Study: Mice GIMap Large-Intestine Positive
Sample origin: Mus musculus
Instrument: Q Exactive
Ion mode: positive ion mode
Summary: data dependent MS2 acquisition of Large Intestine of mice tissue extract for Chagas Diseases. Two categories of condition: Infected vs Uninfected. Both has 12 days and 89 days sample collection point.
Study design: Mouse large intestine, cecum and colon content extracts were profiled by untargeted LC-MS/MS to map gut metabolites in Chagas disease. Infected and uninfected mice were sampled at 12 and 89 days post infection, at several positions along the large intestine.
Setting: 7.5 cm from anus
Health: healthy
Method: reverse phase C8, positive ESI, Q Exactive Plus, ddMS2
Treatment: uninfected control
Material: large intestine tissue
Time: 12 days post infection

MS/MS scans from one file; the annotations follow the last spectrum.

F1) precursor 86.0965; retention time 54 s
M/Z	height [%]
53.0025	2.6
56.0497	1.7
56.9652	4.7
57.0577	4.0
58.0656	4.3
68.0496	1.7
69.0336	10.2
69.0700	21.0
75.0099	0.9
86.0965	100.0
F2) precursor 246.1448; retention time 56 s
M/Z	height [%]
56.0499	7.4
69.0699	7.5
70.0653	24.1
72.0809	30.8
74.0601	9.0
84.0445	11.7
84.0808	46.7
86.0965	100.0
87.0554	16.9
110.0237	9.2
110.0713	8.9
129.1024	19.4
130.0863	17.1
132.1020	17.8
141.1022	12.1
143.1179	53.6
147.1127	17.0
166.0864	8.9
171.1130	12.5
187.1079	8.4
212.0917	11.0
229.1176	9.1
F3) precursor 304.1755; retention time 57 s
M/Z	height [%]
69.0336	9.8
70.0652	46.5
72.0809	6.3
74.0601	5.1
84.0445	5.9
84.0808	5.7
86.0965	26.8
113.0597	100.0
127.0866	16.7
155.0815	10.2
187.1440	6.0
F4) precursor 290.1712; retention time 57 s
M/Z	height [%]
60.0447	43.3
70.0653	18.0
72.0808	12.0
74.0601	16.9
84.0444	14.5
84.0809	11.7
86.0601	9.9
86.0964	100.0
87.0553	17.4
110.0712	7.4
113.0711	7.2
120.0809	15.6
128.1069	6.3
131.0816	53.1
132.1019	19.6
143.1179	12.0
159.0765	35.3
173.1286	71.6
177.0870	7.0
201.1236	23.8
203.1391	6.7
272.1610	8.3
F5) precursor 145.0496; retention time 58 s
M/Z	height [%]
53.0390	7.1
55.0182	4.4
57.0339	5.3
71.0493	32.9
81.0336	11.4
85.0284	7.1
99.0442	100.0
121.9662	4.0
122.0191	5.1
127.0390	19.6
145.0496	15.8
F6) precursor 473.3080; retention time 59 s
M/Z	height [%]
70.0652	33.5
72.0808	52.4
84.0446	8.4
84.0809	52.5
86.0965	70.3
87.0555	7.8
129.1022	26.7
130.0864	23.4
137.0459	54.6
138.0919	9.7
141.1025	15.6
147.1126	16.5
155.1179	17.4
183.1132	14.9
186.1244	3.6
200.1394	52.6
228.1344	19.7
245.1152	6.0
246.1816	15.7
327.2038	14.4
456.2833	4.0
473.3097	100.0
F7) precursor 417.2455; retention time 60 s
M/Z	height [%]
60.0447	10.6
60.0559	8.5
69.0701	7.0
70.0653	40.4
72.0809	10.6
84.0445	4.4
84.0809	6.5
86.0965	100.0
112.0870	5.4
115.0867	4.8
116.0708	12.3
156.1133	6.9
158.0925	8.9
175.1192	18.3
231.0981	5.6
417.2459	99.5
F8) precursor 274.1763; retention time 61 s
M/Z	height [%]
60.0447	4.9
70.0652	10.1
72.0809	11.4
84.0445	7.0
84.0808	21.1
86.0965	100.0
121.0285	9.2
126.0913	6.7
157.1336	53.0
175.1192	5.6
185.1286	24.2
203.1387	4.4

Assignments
F1 (86.0965): Ion formula C5H12N+; adduct and structure open. May be an in-source fragment.
F2 (246.1448): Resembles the [M+H]+ spectrum of Lysylproline (NCCCCC(N)C(=O)N1CCCC1C(=O)O, m/z 244.1656); the precursor differs by +O -CH2. So [M+H]+ of C10H19N3O4. The link is tentative.
F3 (304.1755): Ion formula C14H26NO6+; adduct and structure open.
F4 (290.1712): Likely formula C12H23N3O5 ([M+H]+, ion C12H24N3O5+).
F5 (145.0496): Ion formula C6H9O4+; adduct and structure open.
F6 (473.3080): Likely formula C21H40N6O6 ([M+H]+, ion C21H41N6O6+).
Possible structures for C21H40N6O6 [M+H]+ (probability): CC(C)CC(NC(=O)C(N)CC(N)=O)C(=O)NC(C(=O)NC(CCCCN)C(=O)O)C(C)C (in silico), p=17% | CCC(C)C(NC(=O)C(N)CC(N)=O)C(=O)NC(C(=O)NC(CCCCN)C(=O)O)C(C)C (in silico), p=5% | something else, p=78%
F7 (417.2455): Likely formula C17H32N6O6 ([M+H]+, ion C17H33N6O6+). Class: Polypeptides.
F8 (274.1763): Likely formula C12H23N3O4 ([M+H]+, ion C12H24N3O4+).
Possible structures for C12H23N3O4 [M+H]+ (probability): Ile-Ala-Ala, CCC(C)C(N)C(=O)NC(C)C(=O)NC(C)C(=O)O, p=15% | Leu-Ala-Ala, CC(C)CC(N)C(=O)NC(C)C(=O)NC(C)C(=O)O, p=11% | something else, p=74%
